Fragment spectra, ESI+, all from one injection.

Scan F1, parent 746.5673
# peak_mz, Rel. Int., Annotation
124.999, 0.10, 
146.980, 0.09, 
184.072, 1.00, 
185.075, 0.13, 
200.951, 0.18, 
226.948, 0.05, 
336.924, 0.06, 
404.909, 0.06, 
472.905, 0.06, 
603.531, 0.13, C39H71O4+
604.541, 0.05, C35H75NO4P+
608.877, 0.07, 
742.528, 0.11, 
743.547, 0.07, 
744.558, 0.16, 
746.567, 0.45, C41H81NO8P+ precursor
Annotation: C41H81NO8P+; most likely C41H80NO8P as [M+H]+. No structure assigned. Elutes at 11.1 min.

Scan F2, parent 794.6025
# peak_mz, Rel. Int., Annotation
124.998, 0.05, 
146.980, 0.10, 
184.073, 1.00, 
185.075, 0.07, 
337.276, 0.20, C24H35N+•
338.276, 0.08, 
339.289, 0.12, C21H39O3+
340.294, 0.05, 
459.242, 0.08, 
554.369, 0.04, 
605.548, 0.05, C39H73O4+
734.561, 0.05, 
760.581, 0.04, 
782.556, 0.08, 
783.573, 0.04, 
792.562, 0.07, 
794.603, 0.12, C46H85NO7P+ precursor
Annotation: C46H85NO7P+; most likely C46H84NO7P as [M+H]+. No structure assigned. Elutes at 12.2 min.

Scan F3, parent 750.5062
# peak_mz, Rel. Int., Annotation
125.000, 0.10, 
146.982, 0.06, 
184.073, 1.00, 
392.291, 0.09, C20H43NO4P+
Annotation: C42H73NO8P+; most likely C42H72NO8P as [M+H]+. No structure assigned. Elutes at 12.2 min.

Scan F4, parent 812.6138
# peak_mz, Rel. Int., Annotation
146.981, 0.14, 
184.073, 1.00, 
185.076, 0.12, 
186.077, 0.06, 
200.952, 0.05, 
626.527, 0.05, C37H73NO4P+
750.516, 0.06, 
808.584, 0.26, 
809.579, 0.17, 
810.603, 0.17, 
Annotation: Lipid PC 38:3 (C46H86NO8P, [M+H]+); chains and positions are not fixed. Elutes at 15.7 min.

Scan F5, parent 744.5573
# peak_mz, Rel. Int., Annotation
97.098, 0.05, 
109.098, 0.04, 
120.967, 0.06, 
125.001, 0.03, 
146.982, 0.04, 
184.074, 1.00, 
185.077, 0.07, 
186.080, 0.03, 
279.268, 0.05, C19H35O+
542.502, 0.05, 
602.522, 0.04, 
703.574, 0.04, 
725.557, 0.04, 
726.563, 0.03, 
740.537, 0.04, 
741.518, 0.03, 
742.533, 0.09, 
744.557, 0.36, C41H79NO8P+ precursor
Annotation: C41H79NO8P+; most likely C41H78NO8P as [M+H]+. No structure assigned. Elutes at 15.8 min.

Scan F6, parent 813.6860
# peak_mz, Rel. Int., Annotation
124.997, 0.06, 
146.982, 0.13, 
184.074, 1.00, 
185.078, 0.09, 
200.951, 0.05, 
208.000, 0.05, C5H7NO6P+
226.956, 0.05, 
404.918, 0.05, 
597.503, 0.05, C36H70O4P+
608.880, 0.04, 
626.517, 0.05, 
627.541, 0.08, 
758.566, 0.08, 
780.557, 0.12, 
781.550, 0.06, 
782.562, 0.05, 
809.597, 0.09, 
810.572, 0.07, 
811.593, 0.07, 
813.675, 0.13, C47H94N2O6P+ precursor
813.693, 0.15, 
Annotation: C47H94N2O6P+; most likely C47H93N2O6P as [M+H]+. No structure assigned. Likely class: Sphingolipids. Elutes at 17.0 min.

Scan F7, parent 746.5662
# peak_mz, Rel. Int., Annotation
146.983, 0.08, 
184.073, 1.00, 
200.948, 0.05, 
265.249, 0.06, 
336.939, 0.05, 
472.896, 0.07, 
540.886, 0.05, 
605.548, 0.13, C39H73O4+
606.559, 0.04, 
608.872, 0.05, 
707.535, 0.04, 
728.519, 0.05, 
732.539, 0.06, 
740.554, 0.04, 
744.588, 0.16, 
746.575, 0.06, C41H81NO8P+ precursor
Annotation: Composition C41H81NO8P+; not identified further. Elutes at 17.0 min.

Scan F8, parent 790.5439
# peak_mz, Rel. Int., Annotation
120.965, 0.03, 
124.999, 0.03, 
146.982, 0.10, 
164.011, 0.02, 
174.952, 0.03, 
184.073, 1.00, 
185.076, 0.13, 
186.076, 0.03, 
575.523, 0.03, 
605.547, 0.11, C39H73O4+
606.548, 0.05, 
627.528, 0.03, 
649.517, 0.03, 
650.526, 0.02, 
728.523, 0.04, 
729.490, 0.04, 
730.485, 0.03, 
780.552, 0.06, 
786.600, 0.17, 
787.604, 0.23, 
788.560, 0.15, 
790.541, 0.13, C45H77NO8P+ precursor
Annotation: Ion formula probably C45H77NO8P+. Elutes at 17.1 min.

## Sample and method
Sample origin: Homo sapiens
Mass spectrometer: maXis
Clinical group: cystic fibrosis
Extract: ethyl acetate:methanol:water 2:2:1
Material: lung tissue
Study: Cystic Fibrosis Human lung tissue
Keywords: cystic fibrosis, human tissue, lung
MassIVE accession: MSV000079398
